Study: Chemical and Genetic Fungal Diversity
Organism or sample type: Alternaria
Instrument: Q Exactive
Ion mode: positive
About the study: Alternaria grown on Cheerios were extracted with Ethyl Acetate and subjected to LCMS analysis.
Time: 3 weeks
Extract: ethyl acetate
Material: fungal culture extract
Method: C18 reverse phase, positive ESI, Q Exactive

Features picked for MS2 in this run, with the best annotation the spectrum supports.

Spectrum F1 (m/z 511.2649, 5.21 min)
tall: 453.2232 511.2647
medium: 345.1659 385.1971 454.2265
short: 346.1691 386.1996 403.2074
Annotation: C28H40NaO7+; most likely C28H40O7 as [M+Na]+. No structure assigned. (p = 0.97).
Annotated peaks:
- 345.1659 = C18H26NaO5+
- 385.1971 = C21H30NaO5+
- 403.2074 = C21H32NaO6+
- 453.2232 = C25H34NaO6+
- 511.2647 = precursor

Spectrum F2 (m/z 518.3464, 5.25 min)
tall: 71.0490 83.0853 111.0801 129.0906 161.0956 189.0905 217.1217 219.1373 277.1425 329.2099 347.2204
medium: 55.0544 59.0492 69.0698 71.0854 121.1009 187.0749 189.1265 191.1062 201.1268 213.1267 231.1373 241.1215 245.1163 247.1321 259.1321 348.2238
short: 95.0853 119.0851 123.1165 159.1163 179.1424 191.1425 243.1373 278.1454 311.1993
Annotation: Precursor ion composition C30H48NO6+; no structure assigned.
Annotated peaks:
- 55.0544 = C4H7+
- 59.0492 = C3H7O+
- 69.0698 = C5H9+
- 71.0490 = C4H7O+
- 71.0854 = C5H11+
- 83.0853 = C6H11+
- 95.0853 = C7H11+
- 111.0801 = C7H11O+
- 119.0851 = C9H11+
- 123.1165 = C9H15+
- 129.0906 = C7H13O2+
- 159.1163 = C12H15+
- 161.0956 = C11H13O+
- 179.1424 = C12H19O+
- 187.0749 = C12H11O2+
- 189.0905 = C12H13O2+
- 189.1265 = C13H17O+
- 191.1062 = C12H15O2+
- 191.1425 = C13H19O+
- 201.1268 = C14H17O+
- 213.1267 = C15H17O+
- 217.1217 = C14H17O2+
- 219.1373 = C14H19O2+
- 231.1373 = C15H19O2+
- 241.1215 = C16H17O2+
- 243.1373 = C16H19O2+
- 245.1163 = C15H17O3+
- 247.1321 = C15H19O3+
- 259.1321 = C16H19O3+
- 277.1425 = C16H21O4+
- 311.1993 = C21H27O2+
- 329.2099 = C21H29O3+
- 347.2204 = C21H31O4+

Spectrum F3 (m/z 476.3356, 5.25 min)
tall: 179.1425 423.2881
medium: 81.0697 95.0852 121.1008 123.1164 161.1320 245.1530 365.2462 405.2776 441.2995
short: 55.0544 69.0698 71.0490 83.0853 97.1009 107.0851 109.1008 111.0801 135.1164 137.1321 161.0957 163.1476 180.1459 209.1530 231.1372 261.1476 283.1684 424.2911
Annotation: C28H46NO5+; most likely C28H42O5 as [M+NH4]+. No structure assigned. (p = 0.99).
Annotated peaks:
- 69.0698 = C5H9+
- 71.0490 = C4H7O+
- 81.0697 = C6H9+
- 83.0853 = C6H11+
- 95.0852 = C7H11+
- 97.1009 = C7H13+
- 107.0851 = C8H11+
- 111.0801 = C7H11O+
- 123.1164 = C9H15+
- 135.1164 = C10H15+
- 161.1320 = C12H17+
- 179.1425 = C12H19O+
- 231.1372 = C15H19O2+
- 245.1530 = C16H21O2+
- 365.2462 = C25H33O2+
- 405.2776 = C28H37O2+
- 423.2881 = C28H39O3+
- 441.2995 = C28H41O4+

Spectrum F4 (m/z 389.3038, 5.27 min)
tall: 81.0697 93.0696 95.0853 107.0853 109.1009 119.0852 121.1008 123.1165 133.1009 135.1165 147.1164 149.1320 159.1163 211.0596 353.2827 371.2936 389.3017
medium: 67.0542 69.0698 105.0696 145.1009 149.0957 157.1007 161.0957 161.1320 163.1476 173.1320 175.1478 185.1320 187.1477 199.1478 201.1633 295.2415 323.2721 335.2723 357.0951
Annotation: The ion is C25H41O3+. (p = 1.00).
Annotated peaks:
- 67.0542 = C5H7+
- 69.0698 = C5H9+
- 81.0697 = C6H9+
- 93.0696 = C7H9+
- 95.0853 = C7H11+
- 105.0696 = C8H9+
- 107.0853 = C8H11+
- 109.1009 = C8H13+
- 119.0852 = C9H11+
- 123.1165 = C9H15+
- 133.1009 = C10H13+
- 135.1165 = C10H15+
- 145.1009 = C11H13+
- 147.1164 = C11H15+
- 149.0957 = C10H13O+
- 149.1320 = C11H17+
- 157.1007 = C12H13+
- 159.1163 = C12H15+
- 161.0957 = C11H13O+
- 161.1320 = C12H17+
- 163.1476 = C12H19+
- 173.1320 = C13H17+
- 175.1478 = C13H19+
- 185.1320 = C14H17+
- 187.1477 = C14H19+
- 199.1478 = C15H19+
- 201.1633 = C15H21+
- 295.2415 = C22H31+
- 323.2721 = C24H35+
- 335.2723 = C25H35+
- 353.2827 = C25H37O+
- 371.2936 = C25H39O2+
- 389.3017 = precursor

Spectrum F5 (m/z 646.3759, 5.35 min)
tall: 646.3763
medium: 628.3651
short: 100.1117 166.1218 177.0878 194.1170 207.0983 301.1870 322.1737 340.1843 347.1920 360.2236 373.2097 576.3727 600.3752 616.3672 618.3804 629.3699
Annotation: C31H53N5NaO8+; most likely C31H53N5O8 as [M+Na]+. No structure assigned. Likely class: Peptidomimetics. (p = 0.99).
Annotated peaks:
- 100.1117 = C6H14N+
- 177.0878 = C9H14NaO2+
- 194.1170 = C11H16NO2+
- 207.0983 = C10H16NaO3+
- 616.3672 = C30H51N5NaO7+
- 618.3804 = C30H53N5NaO7+
- 628.3651 = C31H51N5NaO7+
- 646.3763 = precursor
